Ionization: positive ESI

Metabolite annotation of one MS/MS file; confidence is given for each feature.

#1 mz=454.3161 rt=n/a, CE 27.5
55.0551 10 C4H7+
67.0551 10 C5H7+
79.0548 8 C6H7+
81.0705 16 C6H9+
83.0497 10 C5H7O+
91.0549 14 C7H7+
93.0704 17 C7H9+
95.0860 27 C7H11+
105.0702 60 C8H9+
107.0858 22 C8H11+
109.1015 20 C8H13+
119.0857 44 C9H11+
121.1013 12 C9H13+
123.1171 7 C9H15+
133.1013 26 C10H13+
147.1167 94 C11H15+
161.1323 14 C12H17+
203.1794 100 C15H23+
-> C25H44NO6+; most likely C25H40O6 as [M+NH4]+. No structure assigned. (p = 0.99)

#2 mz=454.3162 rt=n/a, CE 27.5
81.0704 30 C6H9+
91.0548 18 C7H7+
93.0704 41 C7H9+
95.0860 32 C7H11+
105.0702 58 C8H9+
107.0859 26 C8H11+
119.0857 49 C9H11+
121.1014 21 C9H13+
131.0856 25 C10H11+
133.1011 33 C10H13+
147.1169 25 C11H15+
149.1323 15 C11H17+
157.1012 20 C12H13+
159.1168 100 C12H15+
161.1324 27 C12H17+
177.1272 54 C12H17O+
199.1478 20 C15H19+
217.1584 32 C15H21O+
-> The ion is C25H44NO6+. (p = 0.99)

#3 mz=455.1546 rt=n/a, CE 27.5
123.0442 19 C7H7O2+
137.0597 5 C8H9O2+
147.0439 4
149.0597 7 C9H9O2+
151.0390 5 C8H7O3+
160.0519 6
161.0597 7 C10H9O2+
165.0546 5 C9H9O3+
177.0547 3
189.0908 9 C12H13O2+
207.1015 100 C12H15O3+
208.1051 4
249.1116 4
-> Ion formula probably C21H27O11+. (p = 0.60)

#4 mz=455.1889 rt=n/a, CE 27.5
67.0549 1
69.0345 1
70.0658 1
93.0704 1 C7H9+
105.0705 1
107.0854 1
143.0316 1 C4H8NaO4+
147.0438 1 C9H7O2+
163.0391 2 C9H7O3+
194.8965 1
203.0528 6 C6H12NaO6+
231.1357 2 C13H20NaO2+
275.1248 1 C14H20NaO4+ (loss of C6H12O6)
293.1358 16 C14H22NaO5+ (loss of C6H10O5)
294.1411 1
381.9088 1
455.1885 100 C20H32NaO10+ precursor
-> C20H32NaO10+; most likely C20H32O10 as [M+Na]+. No structure assigned. (p = 0.95)

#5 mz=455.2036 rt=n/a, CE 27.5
83.0108 1
105.0702 1
151.0753 8 C9H11O2+
287.1381 1
395.1827 23 C22H28NaO5+ (loss of C2H4O2)
396.1868 1
455.2036 100 C24H32NaO7+ precursor
-> C24H32NaO7+; most likely C24H32O7 as [M+Na]+. No structure assigned. (p = 0.92)

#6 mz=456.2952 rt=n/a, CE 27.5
55.0551 10 C4H7+
69.0706 8 C5H9+
81.0705 14 C6H9+
83.0497 18 C5H7O+
91.0546 16 C7H7+
93.0705 11 C7H9+
95.0860 14 C7H11+
105.0704 26 C8H9+
107.0860 15 C8H11+
109.1017 7 C8H13+
117.0699 23 C9H9+
119.0858 20 C9H11+
131.0853 20 C10H11+
133.1011 10 C10H13+
145.1011 75 C11H13+
159.1167 31 C12H15+
161.1324 10 C12H17+
201.1637 100 C15H21+
-> C24H42NO7+; most likely C24H38O7 as [M+NH4]+. No structure assigned. Likely class: Prenol lipids. (p = 1.00)

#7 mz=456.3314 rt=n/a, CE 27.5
55.0551 12 C4H7+
67.0550 12 C5H7+
69.0706 7 C5H9+
81.0705 19 C6H9+
91.0547 12 C7H7+
93.0705 13 C7H9+
95.0860 32 C7H11+
101.0601 14 C5H9O2+
105.0702 52 C8H9+
107.0859 16 C8H11+
109.1015 19 C8H13+
119.0857 42 C9H11+
121.1015 15 C9H13+
133.1011 31 C10H13+
147.1167 85 C11H15+
161.1326 13 C12H17+
203.1794 100 C15H23+
337.2740 7 C21H37O3+ (loss of C4H9NO3)
-> C25H46NO6+; most likely C25H42O6 as [M+NH4]+. No structure assigned. (p = 0.99)

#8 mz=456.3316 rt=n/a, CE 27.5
69.0707 12 C5H9+
81.0704 23 C6H9+
86.0674 11
93.0703 25 C7H9+
95.0860 28 C7H11+
105.0703 36 C8H9+
109.1014 23 C8H13+
111.0097 13
111.9073 11
119.0858 37 C9H11+
121.1014 11 C9H13+
133.1013 14 C10H13+
147.1169 97 C11H15+
161.1317 12 C12H17+
163.9086 14
192.7697 11
203.1793 100 C15H23+
347.0483 13
-> C25H46NO6+; most likely C25H42O6 as [M+NH4]+. No structure assigned. Likely class: Prenol lipids. (p = 0.97)

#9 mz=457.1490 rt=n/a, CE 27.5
65.0393 6 C5H5+
89.0391 14 C7H5+
91.0547 44 C7H7+
93.0339 5 C6H5O+
105.0702 6 C8H9+
107.0494 4
117.0336 14 C8H5O+
135.0440 26 C8H7O2+
145.0283 15 C9H5O2+
163.0388 100 C9H7O3+
195.0803 5 C14H11O+
213.0908 7 C14H13O2+
233.0441 5 C12H9O5+
257.0445 4 C14H9O5+
293.0804 6 C18H13O4+ (loss of C6H12O5)
317.0804 4
335.0909 28 C20H15O5+ (loss of C4H10O4)
353.1016 7 C20H17O6+ (loss of C4H8O3)
-> The ion is C24H25O9+. (p = 0.94)

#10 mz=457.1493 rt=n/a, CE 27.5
89.0391 13 C7H5+
107.0495 4
117.0337 12 C8H5O+
135.0441 25 C8H7O2+
145.0284 15 C9H5O2+
163.0389 100 C9H7O3+
-> The ion is C24H25O9+. (p = 0.94)

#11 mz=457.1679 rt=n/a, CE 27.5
70.0660 5
203.0529 3
245.0633 10 C8H14NaO7+
289.0528 100 C9H14NaO9+ (loss of C10H16O2)
413.1770 13
457.1700 99 C19H30NaO11+ precursor
-> C19H30NaO11+; most likely C19H30O11 as [M+Na]+. No structure assigned. (p = 0.95)

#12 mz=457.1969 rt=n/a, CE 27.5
84.0450 79 C4H6NO+
101.0714 6 C4H9N2O+
130.0499 100 C5H8NO3+
147.0763 58 C5H11N2O3+
185.0959 14 C13H13O+
225.0907 6 C15H13O2+
240.1141 9
241.1223 6 C16H17O2+
255.1379 18 C17H19O2+
265.1220 12 C18H17O2+ (loss of C6H12N2O5)
269.1170 11 C17H17O3+ (loss of C7H12N2O4)
283.1325 89 C18H19O3+ (loss of C6H10N2O4)
311.1277 26 C19H19O4+ (loss of C5H10N2O3)
328.1541 8 C19H22NO4+ (loss of C5H7NO3)
394.1646 10 C23H24NO5+ (loss of CH5NO2)
422.1593 9 C24H24NO6+ (loss of H2O + NH3)
440.1697 28 C24H26NO7+ (loss of NH3)
457.1963 27 C24H29N2O7+ precursor
-> The ion is C24H29N2O7+. (p = 0.97)

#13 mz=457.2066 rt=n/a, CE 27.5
69.0342 7 C4H5O+
70.0659 6
81.0704 7 C6H9+
86.0969 7
107.0498 7 C7H7O+
107.0860 18 C8H11+
109.1015 7 C8H13+
121.1013 8 C9H13+
133.1012 100 C10H13+
135.0803 9 C9H11O+
137.0959 46 C9H13O+
149.1326 8 C11H17+
163.0390 17 C9H7O3+
173.0596 6 C11H9O2+
191.1428 45 C13H19O+
232.0705 24
278.1023 7
296.1131 11
-> C22H33O10+; most likely C22H32O10 as [M+H]+. No structure assigned. Likely class: Fatty Acyls. (p = 0.91).
Possible structures for C22H32O10 [M+H]+ (probability): CC1=CC(=O)CC(C)(C)C1C=CC(C)OC1OC(COC(=O)CC(=O)O)C(O)C(O)C1O (in silico) (0.21) | none of these (0.79)

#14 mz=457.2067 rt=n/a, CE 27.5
69.0343 6 C4H5O+
81.0341 5 C5H5O+
85.0290 11 C4H5O2+
87.0082 5 C3H3O3+
95.0860 17 C7H11+
97.0289 5 C5H5O2+
97.0652 5 C6H9O+
105.0186 4 C3H5O4+
105.0703 8 C8H9+
109.0287 5 C6H5O2+
121.1014 4 C9H13+
127.0390 7 C6H7O3+
131.0857 5 C10H11+
133.1012 100 C10H13+
158.1088 4
173.1325 24 C13H17+
191.1429 17 C13H19O+
209.1537 5 C13H21O2+
-> The ion is C22H33O10+. (p = 1.00)

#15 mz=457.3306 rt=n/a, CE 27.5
93.0705 6 C7H9+
95.0860 9 C7H11+
105.0702 8 C8H9+
107.0859 9 C8H11+
119.0859 12 C9H11+
121.1014 6 C9H13+
133.1013 8 C10H13+
135.0804 55 C9H11O+
145.1011 6 C11H13+
147.0804 5 C10H11O+
149.0960 6 C10H13O+
159.1167 5 C12H15+
161.0962 8 C11H13O+
175.1117 6 C12H15O+
203.1431 17 C14H19O+
217.1588 6 C15H21O+
439.3191 5
457.3308 100 C29H45O4+ precursor
-> C29H45O4+; most likely C29H44O4 as [M+H]+. No structure assigned. (p = 0.89).
Possible structures for C29H44O4 [M+H]+ (probability): CC1(C)CCC2=C(C1)C1=CCC3C4(C)CC(O)C(O)C(C)(CO)C4CCC3(C)C1(C)CC2=O (0.32) | C=C(C)C1CC(O)C2(CO)CCC3(C)C(CCC4C5=CC(=O)C(O)C(C)(C)C5CCC43C)C12 (0.04) | none of these (0.64)

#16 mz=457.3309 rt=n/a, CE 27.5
81.0705 4 C6H9+
93.0704 5 C7H9+
95.0860 6 C7H11+
105.0702 8 C8H9+
107.0859 7 C8H11+
119.0858 8 C9H11+
121.1013 4 C9H13+
133.0648 6 C9H9O+
133.1012 5 C10H13+
135.0804 24 C9H11O+
145.1011 5 C11H13+
147.0804 4 C10H11O+
149.0961 4 C10H13O+
161.0961 7 C11H13O+
175.1118 8 C12H15O+
203.1431 13 C14H19O+
217.1586 8 C15H21O+
457.3308 100 C29H45O4+ precursor
-> C29H45O4+; most likely C29H44O4 as [M+H]+. No structure assigned. (p = 0.89).
Possible structures for C29H44O4 [M+H]+ (probability): CC1(C)CCC2=C(C1)C1=CCC3C4(C)CC(O)C(O)C(C)(CO)C4CCC3(C)C1(C)CC2=O (0.32) | C=C(C)C1CC(O)C2(CO)CCC3(C)C(CCC4C5=CC(=O)C(O)C(C)(C)C5CCC43C)C12 (0.04) | none of these (0.64)

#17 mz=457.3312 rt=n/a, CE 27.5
95.0860 9 C7H11+
105.0703 9 C8H9+
107.0860 7 C8H11+
119.0856 11 C9H11+
121.1012 5 C9H13+
131.0855 5 C10H11+
133.1009 7 C10H13+
135.0805 33 C9H11O+
145.1013 7 C11H13+
147.1170 6 C11H15+
149.0961 6 C10H13O+
157.1012 7 C12H13+
159.1171 5 C12H15+
161.0958 6 C11H13O+
175.1115 7 C12H15O+
203.1429 11 C14H19O+
217.1584 6
457.3308 100 C29H45O4+ precursor
-> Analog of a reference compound (CC(C(O)C=CC(C)(C)O)C1CCC2(C)C3C(=O)C=C4C(CCC(O)C4(C)C)C3(C)CCC12C); mass difference -16.0313, -CH4. Ion C29H45O4+, neutral C29H44O4. The scaffold is a hypothesis.

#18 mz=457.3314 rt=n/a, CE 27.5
93.0704 5 C7H9+
95.0860 5 C7H11+
105.0705 6 C8H9+
107.0858 7 C8H11+
109.1014 4 C8H13+
119.0856 8 C9H11+
121.1015 4 C9H13+
133.0648 4 C9H9O+
133.1014 5 C10H13+
135.0804 25 C9H11O+
145.1009 6 C11H13+
147.0804 5 C10H11O+
159.1168 4 C12H15+
161.0963 8 C11H13O+
175.1117 7 C12H15O+
203.1431 13 C14H19O+
217.1584 7
457.3310 100 C29H45O4+ precursor
-> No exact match. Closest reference: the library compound, CC(C(O)C=CC(C)(C)O)C1CCC2(C)C3C(=O)C=C4C(CCC(O)C4(C)C)C3(C)CCC12C ([M+H]+ 473.3625), shifted by -16.0313 (-CH4). That gives C29H44O4 ([M+H]+). The scaffold is a hypothesis.

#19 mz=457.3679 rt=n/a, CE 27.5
67.0549 22 C5H7+
69.0705 26 C5H9+
81.0706 57 C6H9+
93.0703 60 C7H9+
95.0861 100 C7H11+
105.0701 29 C8H9+
107.0859 68 C8H11+
109.1016 36 C8H13+
119.0855 42 C9H11+
121.1012 47 C9H13+
133.1011 30 C10H13+
135.1169 27 C10H15+
161.1325 26 C12H17+
163.1479 40 C12H19+
175.1481 22 C13H19+
189.1642 23 C14H21+
203.1798 24 C15H23+
411.3622 63 C29H47O+ (loss of CH2O2)
-> C30H49O3+; most likely C30H48O3 as [M+H]+. No structure assigned. Likely class: Prenol lipids. (p = 0.92).
Possible structures for C30H48O3 [M+H]+ (probability): Oleanolic acid, CC1(C)CCC2(C(=O)O)CCC3(C)C(=CCC4C5(C)CCC(O)C(C)(C)C5CCC43C)C2C1 (0.30) | Ursolic acid, CC1CCC2(C(=O)O)CCC3(C)C(=CCC4C5(C)CCC(O)C(C)(C)C5CCC43C)C2C1C (0.15) | CC(C)=C1CCC2(C(=O)O)CCC3(C)C(CCC4C5(C)CCC(O)C(C)(C)C5CCC43C)C12 (0.08) | 28-oxoallobetulin, CC1(C)CCC23CCC4(C)C(CCC5C6(C)CCC(O)C(C)(C)C6CCC54C)C2C1OC3=O (0.04) | Maprounic acid, CC1(C)CCC2(C(=O)O)CC=C3C(C)(CCC4C3(C)CCC3C(C)(C)C(O)CCC43C)C2C1 (0.03) | none of these (0.40)

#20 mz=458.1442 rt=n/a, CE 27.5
89.0390 12 C7H5+
117.0337 15 C8H5O+
117.0701 8 C9H9+
135.0440 27 C8H7O2+
145.0284 20 C9H5O2+
145.0648 18 C10H9O+
155.0491 10 C11H7O+
163.0389 100 C9H7O3+
173.0597 25 C11H9O2+
183.0440 13 C12H7O2+
201.0547 32 C12H9O3+
207.0649 10 C11H11O4+
229.0492 16 C13H9O4+
233.0804 10 C13H13O4+
261.0758 13 C14H13O5+ (loss of C9H11NO4)
278.1022 57 C14H16NO5+ (loss of C9H8O4)
296.1125 71 C14H18NO6+ (loss of C9H6O3)
458.1443 35 C23H24NO9+ precursor
-> C23H24NO9+; most likely C23H23NO9 as [M+H]+. No structure assigned. (p = 0.92)

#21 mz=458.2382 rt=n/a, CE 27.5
55.0551 5 C4H7+
69.0707 6 C5H9+
81.0705 6 C6H9+
85.0290 4
87.0082 3
91.0548 14 C7H7+
93.0704 5 C7H9+
95.0860 8 C7H11+
105.0702 19 C8H9+
107.0858 16 C8H11+
117.0701 6 C9H9+
119.0857 100 C9H11+
121.1011 4 C9H13+
127.0392 3
133.1012 19 C10H13+
175.1481 55 C13H19+
-> C22H36NO9+; most likely C22H32O9 as [M+NH4]+. No structure assigned. (p = 0.94)

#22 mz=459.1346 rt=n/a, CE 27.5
119.0192 13
137.0598 41 C8H9O2+
161.0295 19
195.0499 23 C6H11O7+
219.0501 32 C8H11O7+
237.0604 32 C8H13O8+
244.0425 100
261.0612 14 C10H13O8+ (loss of C6H14O7)
262.0525 14
264.0479 15 C9H12O9+•
279.0710 16 C10H15O9+ (loss of C6H12O6)
307.0661 17 C11H15O10+ (loss of C5H12O5)
321.0813 18 C12H17O10+ (loss of C4H10O5)
348.0687 73 C13H16O11+•
363.0920 28 C14H19O11+ (loss of C2H8O4)
381.1026 80 C14H21O12+ (loss of C2H6O3)
399.1131 38 C14H23O13+ (loss of C2H4O2)
441.1237 14 C16H25O14+ (loss of H2O)
-> Precursor ion composition C16H27O15+; no structure assigned.

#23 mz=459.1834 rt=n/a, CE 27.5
89.0392 1 C7H5+
100.0760 2
117.0336 2 C8H5O+
135.0440 3 C8H7O2+
145.0284 4 C9H5O2+
163.0387 17 C9H7O3+
181.0499 2 C9H9O4+
193.1203 2 C10H18NaO2+
203.0532 2 C6H12NaO6+
211.1306 5 C10H20NaO3+
243.0477 2 C8H12NaO7+
245.0627 4 C8H14NaO7+
287.0372 14 C9H12NaO9+ (loss of C10H20O2)
289.0526 25 C9H14NaO9+ (loss of C10H18O2)
298.0918 9
373.1820 2
415.1933 16 C18H32NaO9+ (loss of CO2)
459.1829 100 C19H32NaO11+ precursor
-> C19H32NaO11+; most likely C19H32O11 as [M+Na]+. No structure assigned. (p = 0.93)

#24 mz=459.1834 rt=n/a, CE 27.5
70.0659 3
163.0390 7 C9H7O3+
182.0497 4
195.1357 5 C10H20NaO2+
208.0291 4
211.1308 3 C10H20NaO3+
243.0472 8 C8H12NaO7+
245.0638 3 C8H14NaO7+
287.0371 72 C9H12NaO9+ (loss of C10H20O2)
289.0530 29 C9H14NaO9+ (loss of C10H18O2)
415.1942 8 C18H32NaO9+ (loss of CO2)
459.1828 100 C19H32NaO11+ precursor
-> C19H32NaO11+; most likely C19H32O11 as [M+Na]+. No structure assigned. (p = 0.97)

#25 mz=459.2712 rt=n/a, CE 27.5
81.0706 4
93.0703 4
107.0858 5 C8H11+
123.0418 6 C5H8NaO2+
223.0939 100 C10H16NaO4+
259.1669 10 C15H24NaO2+
459.2726 5 C25H40NaO6+ precursor
-> C25H40NaO6+; most likely C25H40O6 as [M+Na]+. No structure assigned. (p = 0.98)

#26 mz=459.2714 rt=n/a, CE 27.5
67.0550 3 C5H7+
79.0549 3 C6H7+
81.0703 5 C6H9+
93.0705 4 C7H9+
95.0862 3 C7H11+
105.0701 5 C8H9+
107.0858 4 C8H11+
119.0856 7 C9H11+
121.1015 3 C9H13+
123.0419 4 C5H8NaO2+
133.1015 4 C10H13+
149.1326 2 C11H17+
161.1331 4 C12H17+
223.0939 34 C10H16NaO4+
239.0887 14 C10H16NaO5+
259.1666 32 C15H24NaO2+
359.2183 8
459.2717 100 C25H40NaO6+ precursor
-> C25H40NaO6+; most likely C25H40O6 as [M+Na]+. No structure assigned. (p = 0.95)

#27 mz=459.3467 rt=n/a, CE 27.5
67.0550 5 C5H7+
69.0706 3
81.0705 5 C6H9+
95.0860 5 C7H11+
109.1014 6 C8H13+
119.0857 4
137.0960 11 C9H13O+
149.0963 3
165.0910 100 C10H13O2+
205.1224 7 C13H17O2+
-> The ion is C29H47O4+. (p = 1.00)

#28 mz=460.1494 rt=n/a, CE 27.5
61.0114 21 C2H5S+
69.0342 5 C4H5O+
85.0289 9 C4H5O2+
97.0288 10 C5H5O2+
136.0617 100 C5H6N5+
145.0316 8 C6H9O2S+
163.0421 7 C6H11O3S+
298.0948 4
460.1461 6 C17H26N5O8S+ precursor
-> C17H26N5O8S+; most likely C17H25N5O8S as [M+H]+. No structure assigned. Likely class: 5'-deoxyribonucleosides. (p = 0.92).
Possible structures for C17H25N5O8S [M+H]+ (probability): CSCC1OC(n2cnc3c(N)ncnc32)C(O)C1OC1OC(CO)C(O)C(O)C1O (in silico) (0.05) | CSCC1OC(n2cnc3c(N)ncnc32)C(OC2OC(CO)C(O)C(O)C2O)C1O (in silico) (0.05) | none of these (0.90)

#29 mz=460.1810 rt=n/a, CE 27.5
53.0394 4
69.0342 7 C4H5O+
71.0499 19 C4H7O+
81.0341 8 C5H5O+
85.0289 11 C4H5O2+
89.0602 100 C4H9O2+
91.0546 5 C7H7+
97.0288 33 C5H5O2+
99.0444 5 C5H7O2+
109.0287 11 C6H5O2+
111.0444 4 C6H7O2+
119.0493 9 C8H7O+
127.0390 14 C6H7O3+
135.0652 20 C5H11O4+
145.0494 16 C6H9O4+
147.0440 48 C9H7O2+
165.0546 5 C9H9O3+
261.0966 9 C11H17O7+ (loss of C9H13NO4)
-> C20H30NO11+; most likely C20H26O11 as [M+NH4]+. No structure assigned. (p = 1.00)
